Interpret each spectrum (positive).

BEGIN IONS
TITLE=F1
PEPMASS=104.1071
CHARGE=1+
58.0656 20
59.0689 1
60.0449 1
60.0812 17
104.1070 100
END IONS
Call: Ion formula C5H14NO+; adduct and structure open. Likely class: Organonitrogen compounds. Estimated probability 1.00. tR 16 s.
Annotated peaks: 58.0656 C3H8N+ (loss of C2H6O); 60.0449 C2H6NO+ (loss of C3H8); 60.0812 C3H10N+ (loss of C2H4O); 104.1070 C5H14NO+ (precursor)

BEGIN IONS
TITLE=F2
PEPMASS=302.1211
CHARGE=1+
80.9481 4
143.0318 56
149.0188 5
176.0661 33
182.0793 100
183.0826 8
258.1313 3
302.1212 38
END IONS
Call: Likely formula C11H21NO7 ([M+Na]+, ion C11H21NNaO7+). Another ion of the same compound would help confirm this. Estimated probability 0.93. tR 21 s.
Annotated peaks: 143.0318 C4H8NaO4+; 182.0793 C7H13NNaO3+; 302.1212 C11H21NNaO7+ (precursor)

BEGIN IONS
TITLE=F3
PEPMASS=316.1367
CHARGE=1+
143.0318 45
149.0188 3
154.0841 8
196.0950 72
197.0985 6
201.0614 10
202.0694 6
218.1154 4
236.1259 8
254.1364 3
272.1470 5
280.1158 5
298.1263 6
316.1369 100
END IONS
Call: Level 3: related to the [M+Na]+ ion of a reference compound, CC(C)C(NC(C=O)C(O)C(O)C(O)CO)C(=O)O, with +CH2 (+14.0157 Da). Formula C12H23NO7, [M+Na]+. The link is tentative. tR 22 s.
Annotated peaks: 143.0318 C4H8NaO4+; 196.0950 C8H15NNaO3+; 202.0694 C6H13NNaO5+; 236.1259 C11H19NNaO3+ (loss of CH4O4); 254.1364 C11H21NNaO4+ (loss of CH2O3); 272.1470 C11H23NNaO5+ (loss of CO2); 298.1263 C12H21NNaO6+ (loss of H2O); 316.1369 C12H23NNaO7+ (precursor)

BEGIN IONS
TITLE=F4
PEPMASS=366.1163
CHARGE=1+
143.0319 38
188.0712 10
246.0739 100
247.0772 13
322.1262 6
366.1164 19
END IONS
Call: Likely formula C15H21NO8 ([M+Na]+, ion C15H21NNaO8+). Likely class: Carboxylic acids and derivatives. Estimated probability 0.97. tR 24 s.
Annotated peaks: 143.0319 C4H8NaO4+; 188.0712 C11H10NO2+; 246.0739 C11H13NNaO4+; 322.1262 C14H21NNaO6+ (loss of CO2); 366.1164 C15H21NNaO8+ (precursor)
Chance of each structure for C15H21NO8 [M+Na]+: 0.09 O=CC(NC(Cc1ccc(O)cc1)C(=O)O)C(O)C(O)C(O)CO (in silico); 0.07 N-(1-deoxy-fructopyranos-1-yl)-tyrosine betaine, O=C(O)C(Cc1ccc(O)cc1)NCC1(O)OCC(O)C(O)C1O; 0.03 O=C(O)C(Cc1ccc(O)cc1)N=CC(O)C(O)C(O)C(O)CO (in silico); 0.81 none of these

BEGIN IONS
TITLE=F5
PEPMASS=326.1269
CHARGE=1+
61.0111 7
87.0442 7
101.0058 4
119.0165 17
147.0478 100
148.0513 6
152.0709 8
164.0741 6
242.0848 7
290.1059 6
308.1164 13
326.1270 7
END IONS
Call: Ion formula C12H24NO7S+; adduct and structure open. Estimated probability 0.94. tR 25 s.
Annotated peaks: 61.0111 C2H5S+; 87.0442 C4H7O2+; 119.0165 C4H7O2S+; 147.0478 C6H11O2S+; 152.0709 C8H10NO2+; 164.0741 C6H14NO2S+; 242.0848 C11H16NO3S+ (loss of CH8O4); 290.1059 C12H20NO5S+ (loss of 2 H2O); 308.1164 C12H22NO6S+ (loss of H2O); 326.1270 C12H24NO7S+ (precursor)

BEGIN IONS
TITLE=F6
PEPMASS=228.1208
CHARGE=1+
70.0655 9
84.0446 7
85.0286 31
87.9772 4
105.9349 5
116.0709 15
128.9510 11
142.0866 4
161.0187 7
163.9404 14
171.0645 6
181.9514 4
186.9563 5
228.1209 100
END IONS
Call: Ion formula C9H19NNaO4+; adduct and structure open. Another ion of the same compound would help confirm this. Estimated probability 0.92. tR 34 s.
Annotated peaks: 70.0655 C4H8N+; 84.0446 C4H6NO+; 85.0286 C4H5O2+; 116.0709 C5H10NO2+; 142.0866 C7H12NO2+ (loss of C2H7NaO2); 228.1209 C9H19NNaO4+ (precursor)

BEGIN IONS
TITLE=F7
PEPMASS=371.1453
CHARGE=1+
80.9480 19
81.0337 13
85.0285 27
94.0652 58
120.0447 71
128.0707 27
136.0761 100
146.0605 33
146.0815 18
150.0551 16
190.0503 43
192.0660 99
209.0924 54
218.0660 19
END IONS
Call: Likely formula C16H22N2O8 ([M+H]+, ion C16H23N2O8+). Likely class: Organooxygen compounds. Estimated probability 0.98. tR 41 s.
Annotated peaks: 81.0337 C5H5O+; 85.0285 C4H5O2+; 94.0652 C6H8N+; 120.0447 C7H6NO+; 128.0707 C6H10NO2+; 136.0761 C8H10NO+; 146.0605 C9H8NO+; 146.0815 C6H12NO3+; 150.0551 C8H8NO2+; 190.0503 C10H8NO3+; 192.0660 C10H10NO3+; 209.0924 C10H13N2O3+; 218.0660 C8H12NO6+
Chance of each structure for C16H22N2O8 [M+H]+: 0.19 NC(CC(=O)c1ccccc1NC1OC(CO)C(O)C(O)C1O)C(=O)O; 0.09 Nc1ccccc1C(=O)CC(NC1OC(CO)C(O)C(O)C1O)C(=O)O (in silico); 0.03 Nc1ccccc1C(=O)CC(NCC(=O)C(O)C(O)C(O)CO)C(=O)O (in silico); 0.69 none of these

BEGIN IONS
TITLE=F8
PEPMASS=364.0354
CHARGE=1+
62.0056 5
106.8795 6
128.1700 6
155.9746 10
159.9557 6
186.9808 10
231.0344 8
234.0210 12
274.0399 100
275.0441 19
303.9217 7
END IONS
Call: Unassigned. tR 117 s.

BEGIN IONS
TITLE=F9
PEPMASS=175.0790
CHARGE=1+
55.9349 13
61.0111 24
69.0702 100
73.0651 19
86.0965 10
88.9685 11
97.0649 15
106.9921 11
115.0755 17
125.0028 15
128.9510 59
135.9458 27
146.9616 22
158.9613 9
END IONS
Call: Ion formula C8H15O2S+; adduct and structure open. Another ion of the same compound would help confirm this. Estimated probability 0.93. tR 117 s.
Annotated peaks: 61.0111 C2H5S+; 69.0702 C5H9+; 73.0651 C4H9O+; 88.9685 C2HO2S+ (loss of C6H14); 97.0649 C6H9O+ (loss of C2H6OS); 115.0755 C6H11O2+ (loss of C2H4S)

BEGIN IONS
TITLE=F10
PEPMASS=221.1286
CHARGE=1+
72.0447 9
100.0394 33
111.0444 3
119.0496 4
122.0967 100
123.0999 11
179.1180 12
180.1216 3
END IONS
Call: Likely formula C12H16N2O2 ([M+H]+, ion C12H17N2O2+). Likely class: Carboxylic acids and derivatives. Estimated probability 0.99. tR 137 s.
Annotated peaks: 72.0447 C3H6NO+; 100.0394 C4H6NO2+; 122.0967 C8H12N+ (loss of C4H5NO2); 179.1180 C10H15N2O+ (loss of C2H2O)

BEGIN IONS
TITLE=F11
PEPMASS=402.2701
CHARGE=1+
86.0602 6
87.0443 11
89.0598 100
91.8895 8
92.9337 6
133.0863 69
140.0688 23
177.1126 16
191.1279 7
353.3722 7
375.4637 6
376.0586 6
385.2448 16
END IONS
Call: Likely formula C17H36O9 ([M+NH4]+, ion C17H40NO9+). Likely class: Organooxygen compounds. Estimated probability 0.95. tR 152 s.
Annotated peaks: 87.0443 C4H7O2+; 89.0598 C4H9O2+; 133.0863 C6H13O3+; 177.1126 C8H17O4+; 191.1279 C9H19O4+; 385.2448 C17H37O9+ (loss of NH3)
Chance of each structure for C17H36O9 [M+NH4]+: 0.23 COCCOCCOCCOCCOCCOCCOCCOCCO; 0.06 OCCOCCOCCOCCCOCCOCCOCCOCCO (in silico); 0.03 OCCOCCOCCCOCCOCCOCCOCCOCCO (in silico); 0.68 none of these

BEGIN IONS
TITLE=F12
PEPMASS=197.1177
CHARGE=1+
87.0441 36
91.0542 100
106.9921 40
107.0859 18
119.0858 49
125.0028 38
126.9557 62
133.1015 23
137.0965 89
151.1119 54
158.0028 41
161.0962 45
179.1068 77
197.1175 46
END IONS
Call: Ion formula C11H17O3+; adduct and structure open. Estimated probability 0.92. tR 162 s.
Annotated peaks: 87.0441 C4H7O2+; 91.0542 C7H7+; 107.0859 C8H11+ (loss of C3H6O3); 119.0858 C9H11+ (loss of C2H6O3); 133.1015 C10H13+ (loss of CH2O2 + H2O); 137.0965 C9H13O+ (loss of C2H4O2); 151.1119 C10H15O+ (loss of CH2O2); 161.0962 C11H13O+ (loss of 2 H2O); 179.1068 C11H15O2+ (loss of H2O); 197.1175 C11H17O3+ (precursor)

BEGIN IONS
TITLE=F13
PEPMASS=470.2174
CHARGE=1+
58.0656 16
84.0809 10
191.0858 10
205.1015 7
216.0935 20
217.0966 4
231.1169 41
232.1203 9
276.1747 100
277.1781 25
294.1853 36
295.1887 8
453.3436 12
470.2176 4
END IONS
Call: Likely formula C26H31NO7 ([M+H]+, ion C26H32NO7+). Likely class: Organooxygen compounds. Estimated probability 0.92. tR 166 s.
Annotated peaks: 58.0656 C3H8N+; 84.0809 C5H10N+; 191.0858 C15H11+; 205.1015 C16H13+; 216.0935 C17H12+•; 231.1169 C18H15+; 276.1747 C20H22N+; 294.1853 C20H24NO+; 470.2176 C26H32NO7+ (precursor)
Chance of each structure for C26H31NO7 [M+H]+: 0.18 CN(C)CCC=C1c2ccccc2CC(OC2OC(C(=O)O)C(O)C(O)C2O)c2ccccc21 (in silico); 0.09 C[N+](C)(CCC=C1c2ccccc2CC(O)c2ccccc21)C1OC(C(=O)[O-])C(O)C(O)C1O; 0.73 none of these

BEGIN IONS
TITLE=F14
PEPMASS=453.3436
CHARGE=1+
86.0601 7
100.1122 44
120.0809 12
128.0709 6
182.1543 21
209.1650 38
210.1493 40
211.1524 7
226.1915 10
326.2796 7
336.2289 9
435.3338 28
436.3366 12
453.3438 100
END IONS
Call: Ion formula C24H45N4O4+; adduct and structure open. Likely class: Lactams. Estimated probability 1.00. tR 168 s.
Annotated peaks: 86.0601 C4H8NO+; 100.1122 C6H14N+; 120.0809 C8H10N+; 128.0709 C6H10NO2+; 182.1543 C11H20NO+; 209.1650 C12H21N2O+; 210.1493 C12H20NO2+; 226.1915 C12H24N3O+; 336.2289 C18H30N3O3+; 435.3338 C24H43N4O3+ (loss of H2O); 453.3438 C24H45N4O4+ (precursor)

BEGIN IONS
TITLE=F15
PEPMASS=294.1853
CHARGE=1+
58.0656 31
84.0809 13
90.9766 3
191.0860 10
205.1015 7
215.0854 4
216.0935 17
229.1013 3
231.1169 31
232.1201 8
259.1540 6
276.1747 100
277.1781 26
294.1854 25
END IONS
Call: Likely formula C20H23NO ([M+H]+, ion C20H24NO+). Likely class: Dibenzocycloheptenes. Estimated probability 1.00. tR 180 s.
Annotated peaks: 58.0656 C3H8N+; 84.0809 C5H10N+; 191.0860 C15H11+; 205.1015 C16H13+ (loss of C4H11NO); 216.0935 C17H12+•; 231.1169 C18H15+ (loss of C2H9NO); 276.1747 C20H22N+ (loss of H2O); 294.1854 C20H24NO+ (precursor)
Chance of each structure for C20H23NO [M+H]+: 0.61 E-10-Hydroxyamitriptyline, CN(C)CCC=C1c2ccccc2CC(O)c2ccccc21; 0.05 CN(C)CCCC1(O)c2ccccc2C=Cc2ccccc21; 0.34 none of these

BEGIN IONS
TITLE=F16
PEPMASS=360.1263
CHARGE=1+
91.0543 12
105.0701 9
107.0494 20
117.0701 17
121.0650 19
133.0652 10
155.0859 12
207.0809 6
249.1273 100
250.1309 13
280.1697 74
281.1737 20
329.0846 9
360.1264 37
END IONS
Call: Likely formula C19H21NO4S ([M+H]+, ion C19H22NO4S+). Likely class: Dibenzocycloheptenes. Estimated probability 0.98. tR 183 s.
Annotated peaks: 91.0543 C7H7+; 105.0701 C8H9+; 107.0494 C7H7O+; 117.0701 C9H9+; 121.0650 C8H9O+; 133.0652 C9H9O+; 155.0859 C12H11+; 207.0809 C15H11O+; 249.1273 C18H17O+; 280.1697 C19H22NO+ (loss of SO3); 329.0846 C18H17O4S+ (loss of CH5N); 360.1264 C19H22NO4S+ (precursor)
Chance of each structure for C19H21NO4S [M+H]+: 0.13 CNCCC=C1c2ccccc2CCc2ccc(OS(=O)(=O)O)cc21 (in silico); 0.07 CNCCC=C1c2ccccc2CCc2cc(OS(=O)(=O)O)ccc21 (in silico); 0.80 none of these

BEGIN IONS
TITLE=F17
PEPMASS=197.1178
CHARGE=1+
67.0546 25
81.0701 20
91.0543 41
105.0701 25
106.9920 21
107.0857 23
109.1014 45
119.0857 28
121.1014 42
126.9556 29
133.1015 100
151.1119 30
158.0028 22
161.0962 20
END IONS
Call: Ion formula C11H17O3+; adduct and structure open. Estimated probability 1.00. tR 196 s.
Annotated peaks: 67.0546 C5H7+; 81.0701 C6H9+; 91.0543 C7H7+; 105.0701 C8H9+ (loss of C3H8O3); 107.0857 C8H11+ (loss of C3H6O3); 109.1014 C8H13+ (loss of C3H4O3); 119.0857 C9H11+ (loss of C2H6O3); 121.1014 C9H13+ (loss of C2H4O3); 133.1015 C10H13+ (loss of CH2O2 + H2O); 151.1119 C10H15O+ (loss of CH2O2); 161.0962 C11H13O+ (loss of 2 H2O)

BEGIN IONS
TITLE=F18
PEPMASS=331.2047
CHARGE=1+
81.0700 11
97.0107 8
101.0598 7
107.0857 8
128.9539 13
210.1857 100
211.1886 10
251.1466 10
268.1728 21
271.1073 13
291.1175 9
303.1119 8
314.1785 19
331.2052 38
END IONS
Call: Ion formula C16H31N2O3S+; adduct and structure open. Estimated probability 0.94. tR 199 s.
Annotated peaks: 81.0700 C6H9+; 97.0107 C5H5S+; 101.0598 C5H9O2+; 107.0857 C8H11+; 210.1857 C13H24NO+; 251.1466 C15H23OS+ (loss of CH8N2O2); 268.1728 C15H26NOS+ (loss of CH5NO2); 314.1785 C16H28NO3S+ (loss of NH3); 331.2052 C16H31N2O3S+ (precursor)

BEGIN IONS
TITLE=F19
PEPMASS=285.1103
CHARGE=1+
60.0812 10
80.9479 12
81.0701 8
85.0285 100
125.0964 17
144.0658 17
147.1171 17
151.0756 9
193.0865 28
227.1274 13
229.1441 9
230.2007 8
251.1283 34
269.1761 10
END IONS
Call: Ion formula C15H18NaO4+; adduct and structure open. Another ion of the same compound would help confirm this. Estimated probability 0.92. tR 199 s.
Annotated peaks: 81.0701 C6H9+; 85.0285 C4H5O2+; 125.0964 C8H13O+; 147.1171 C11H15+; 151.0756 C9H11O2+; 193.0865 C11H13O3+ (loss of C4H5NaO)

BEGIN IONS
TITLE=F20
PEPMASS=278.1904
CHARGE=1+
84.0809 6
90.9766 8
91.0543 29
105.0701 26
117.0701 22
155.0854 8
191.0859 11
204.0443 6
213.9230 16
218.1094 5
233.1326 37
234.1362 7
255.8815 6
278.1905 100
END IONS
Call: Ion formula C20H24N+; adduct and structure open. Likely class: Dibenzocycloheptenes. Estimated probability 1.00. tR 230 s.
Annotated peaks: 84.0809 C5H10N+; 91.0543 C7H7+; 105.0701 C8H9+; 117.0701 C9H9+; 155.0854 C12H11+; 191.0859 C15H11+ (loss of C5H13N); 218.1094 C17H14+•; 233.1326 C18H17+ (loss of C2H7N); 278.1905 C20H24N+ (precursor)

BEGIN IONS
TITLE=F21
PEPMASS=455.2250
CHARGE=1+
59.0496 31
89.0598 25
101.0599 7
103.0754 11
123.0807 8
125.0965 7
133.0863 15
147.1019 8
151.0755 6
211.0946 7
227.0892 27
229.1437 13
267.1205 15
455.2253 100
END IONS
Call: Likely formula C21H36O9 ([M+Na]+, ion C21H36NaO9+). Estimated probability 0.97. tR 234 s.
Annotated peaks: 59.0496 C3H7O+; 89.0598 C4H9O2+; 101.0599 C5H9O2+; 103.0754 C5H11O2+; 123.0807 C8H11O+; 125.0965 C8H13O+; 133.0863 C6H13O3+; 147.1019 C7H15O3+; 151.0755 C9H11O2+; 211.0946 C9H16NaO4+; 227.0892 C9H16NaO5+; 229.1437 C12H21O4+; 267.1205 C12H20NaO5+; 455.2253 C21H36NaO9+ (precursor)

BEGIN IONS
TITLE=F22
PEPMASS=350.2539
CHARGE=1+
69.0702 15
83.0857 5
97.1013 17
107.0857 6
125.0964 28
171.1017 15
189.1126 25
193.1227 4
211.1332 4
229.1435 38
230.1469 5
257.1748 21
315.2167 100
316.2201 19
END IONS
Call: Likely formula C17H32O6 ([M+NH4]+, ion C17H36NO6+). Likely class: Fatty Acyls. Estimated probability 0.99. tR 246 s.
Annotated peaks: 69.0702 C5H9+; 83.0857 C6H11+; 97.1013 C7H13+; 107.0857 C8H11+; 125.0964 C8H13O+; 171.1017 C9H15O3+; 189.1126 C9H17O4+; 257.1748 C14H25O4+ (loss of C3H11NO2); 315.2167 C17H31O5+ (loss of H2O + NH3)

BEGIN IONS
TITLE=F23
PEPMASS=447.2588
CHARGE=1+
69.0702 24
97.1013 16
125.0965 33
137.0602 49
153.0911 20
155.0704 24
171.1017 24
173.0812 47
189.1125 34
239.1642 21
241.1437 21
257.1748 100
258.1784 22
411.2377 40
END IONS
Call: Likely formula C22H38O9 ([M+H]+, ion C22H39O9+). Estimated probability 0.93. tR 247 s.
Annotated peaks: 69.0702 C5H9+; 97.1013 C7H13+; 125.0965 C8H13O+; 137.0602 C8H9O2+; 153.0911 C9H13O2+; 155.0704 C8H11O3+; 171.1017 C9H15O3+; 173.0812 C8H13O4+; 189.1125 C9H17O4+; 239.1642 C14H23O3+; 241.1437 C13H21O4+; 257.1748 C14H25O4+; 411.2377 C22H35O7+ (loss of 2 H2O)

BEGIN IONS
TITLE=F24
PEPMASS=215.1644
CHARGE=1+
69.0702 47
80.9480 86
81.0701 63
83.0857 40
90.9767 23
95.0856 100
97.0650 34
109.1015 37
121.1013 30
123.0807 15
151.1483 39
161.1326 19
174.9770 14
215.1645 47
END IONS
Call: Ion formula C12H23O3+; adduct and structure open. Estimated probability 1.00. tR 249 s.
Annotated peaks: 69.0702 C5H9+; 81.0701 C6H9+; 83.0857 C6H11+; 95.0856 C7H11+; 97.0650 C6H9O+; 109.1015 C8H13+; 121.1013 C9H13+ (loss of C3H10O3); 151.1483 C11H19+ (loss of CH2O2 + H2O); 161.1326 C12H17+ (loss of 3 H2O); 215.1645 C12H23O3+ (precursor)

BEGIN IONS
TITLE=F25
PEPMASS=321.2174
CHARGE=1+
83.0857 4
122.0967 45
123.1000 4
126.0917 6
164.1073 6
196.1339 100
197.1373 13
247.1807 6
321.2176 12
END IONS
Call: Likely formula C18H28N2O3 ([M+H]+, ion C18H29N2O3+). Estimated probability 0.86. tR 253 s.
Annotated peaks: 122.0967 C8H12N+; 126.0917 C7H12NO+; 164.1073 C10H14NO+; 196.1339 C11H18NO2+; 247.1807 C15H23N2O+ (loss of C3H6O2); 321.2176 C18H29N2O3+ (precursor)

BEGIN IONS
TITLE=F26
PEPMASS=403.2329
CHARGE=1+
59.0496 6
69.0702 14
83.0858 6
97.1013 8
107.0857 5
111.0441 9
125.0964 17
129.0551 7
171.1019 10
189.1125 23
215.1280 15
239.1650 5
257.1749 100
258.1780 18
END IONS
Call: Likely formula C20H34O8 ([M+H]+, ion C20H35O8+). Estimated probability 0.97. tR 263 s.
Annotated peaks: 59.0496 C3H7O+; 69.0702 C5H9+; 83.0858 C6H11+; 97.1013 C7H13+; 107.0857 C8H11+; 111.0441 C6H7O2+; 125.0964 C8H13O+; 129.0551 C6H9O3+; 171.1019 C9H15O3+; 189.1125 C9H17O4+; 215.1280 C11H19O4+; 239.1650 C14H23O3+; 257.1749 C14H25O4+
Chance of each structure for C20H34O8 [M+H]+: 0.18 CC(C)(COC(=O)CCCCCCCC(=O)O)COC(=O)CCCCC(=O)O (in silico); 0.82 none of these

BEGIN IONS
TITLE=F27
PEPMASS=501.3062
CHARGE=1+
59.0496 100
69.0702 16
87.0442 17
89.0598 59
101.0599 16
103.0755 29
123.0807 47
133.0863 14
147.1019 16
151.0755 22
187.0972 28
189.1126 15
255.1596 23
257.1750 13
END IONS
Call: Best ion formula, uncertain: C26H45O9+. Estimated probability 0.87. tR 266 s.
Annotated peaks: 59.0496 C3H7O+; 69.0702 C5H9+; 87.0442 C4H7O2+; 89.0598 C4H9O2+; 101.0599 C5H9O2+; 103.0755 C5H11O2+; 123.0807 C8H11O+; 133.0863 C6H13O3+; 147.1019 C7H15O3+; 151.0755 C9H11O2+; 187.0972 C9H15O4+; 189.1126 C9H17O4+; 255.1596 C14H23O4+; 257.1750 C14H25O4+

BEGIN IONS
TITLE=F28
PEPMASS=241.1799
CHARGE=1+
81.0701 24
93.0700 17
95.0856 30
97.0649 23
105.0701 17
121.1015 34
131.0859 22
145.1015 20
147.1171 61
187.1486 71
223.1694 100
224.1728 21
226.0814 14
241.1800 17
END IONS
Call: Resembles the [M+H]+ spectrum of FA 18:2;O (m/z 297.2424); the precursor differs by -C4H8. That gives C14H24O3 ([M+H]+). The link is tentative. tR 267 s.
Annotated peaks: 81.0701 C6H9+; 93.0700 C7H9+; 95.0856 C7H11+; 97.0649 C6H9O+; 105.0701 C8H9+; 121.1015 C9H13+; 131.0859 C10H11+; 145.1015 C11H13+ (loss of C3H12O3); 147.1171 C11H15+ (loss of C3H10O3); 187.1486 C14H19+ (loss of 3 H2O); 223.1694 C14H23O2+ (loss of H2O); 241.1800 C14H25O3+ (precursor)

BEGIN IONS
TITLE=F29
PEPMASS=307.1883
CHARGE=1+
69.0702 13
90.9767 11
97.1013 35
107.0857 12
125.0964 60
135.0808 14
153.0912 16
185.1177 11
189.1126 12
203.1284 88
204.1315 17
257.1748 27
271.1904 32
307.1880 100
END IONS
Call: Ion formula C16H28NaO4+; adduct and structure open. Another ion of the same compound would help confirm this. Estimated probability 0.96. tR 272 s.
Annotated peaks: 69.0702 C5H9+; 97.1013 C7H13+; 107.0857 C8H11+; 125.0964 C8H13O+; 135.0808 C9H11O+; 153.0912 C9H13O2+; 185.1177 C10H17O3+; 189.1126 C9H17O4+; 203.1284 C10H19O4+; 257.1748 C14H25O4+ (loss of C2H3Na); 271.1904 C15H27O4+ (loss of CHNa); 307.1880 C16H28NaO4+ (precursor)

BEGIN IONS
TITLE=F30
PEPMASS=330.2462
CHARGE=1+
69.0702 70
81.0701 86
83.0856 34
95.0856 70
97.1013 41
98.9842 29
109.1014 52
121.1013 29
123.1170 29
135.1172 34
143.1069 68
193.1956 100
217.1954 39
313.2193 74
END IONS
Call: Level 4: C18H36NO2S+. tR 288 s.
Annotated peaks: 69.0702 C5H9+; 81.0701 C6H9+; 83.0856 C6H11+; 95.0856 C7H11+; 97.1013 C7H13+; 109.1014 C8H13+; 121.1013 C9H13+; 123.1170 C9H15+; 135.1172 C10H15+; 143.1069 C8H15O2+; 193.1956 C14H25+; 217.1954 C16H25+; 313.2193 C18H33O2S+ (loss of NH3)

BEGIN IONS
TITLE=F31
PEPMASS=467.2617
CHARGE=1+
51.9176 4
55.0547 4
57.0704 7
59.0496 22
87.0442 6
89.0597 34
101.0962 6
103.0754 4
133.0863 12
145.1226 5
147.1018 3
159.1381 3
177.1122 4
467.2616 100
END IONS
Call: Likely formula C23H40O8 ([M+Na]+, ion C23H40NaO8+). Estimated probability 0.91. tR 296 s.
Annotated peaks: 55.0547 C4H7+; 57.0704 C4H9+; 59.0496 C3H7O+; 87.0442 C4H7O2+; 89.0597 C4H9O2+; 101.0962 C6H13O+; 103.0754 C5H11O2+; 133.0863 C6H13O3+; 145.1226 C8H17O2+; 147.1018 C7H15O3+; 159.1381 C9H19O2+; 177.1122 C8H17O4+; 467.2616 C23H40NaO8+ (precursor)

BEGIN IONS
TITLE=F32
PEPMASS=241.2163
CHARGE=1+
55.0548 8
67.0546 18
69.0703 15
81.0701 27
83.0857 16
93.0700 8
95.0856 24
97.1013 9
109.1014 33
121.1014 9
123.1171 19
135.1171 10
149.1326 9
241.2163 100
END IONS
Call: Ion formula C15H29O2+; adduct and structure open. Estimated probability 0.99. tR 321 s.
Annotated peaks: 55.0548 C4H7+; 67.0546 C5H7+; 69.0703 C5H9+; 81.0701 C6H9+; 83.0857 C6H11+; 93.0700 C7H9+; 95.0856 C7H11+; 97.1013 C7H13+; 109.1014 C8H13+; 121.1014 C9H13+; 123.1171 C9H15+; 241.2163 C15H29O2+ (precursor)

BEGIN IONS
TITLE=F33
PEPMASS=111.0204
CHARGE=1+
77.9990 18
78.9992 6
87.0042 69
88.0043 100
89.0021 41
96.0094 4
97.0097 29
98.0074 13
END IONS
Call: Unknown. tR 321 s.

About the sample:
Organism or sample type: Homo sapiens
Mass spectrometer: Q Exactive
Study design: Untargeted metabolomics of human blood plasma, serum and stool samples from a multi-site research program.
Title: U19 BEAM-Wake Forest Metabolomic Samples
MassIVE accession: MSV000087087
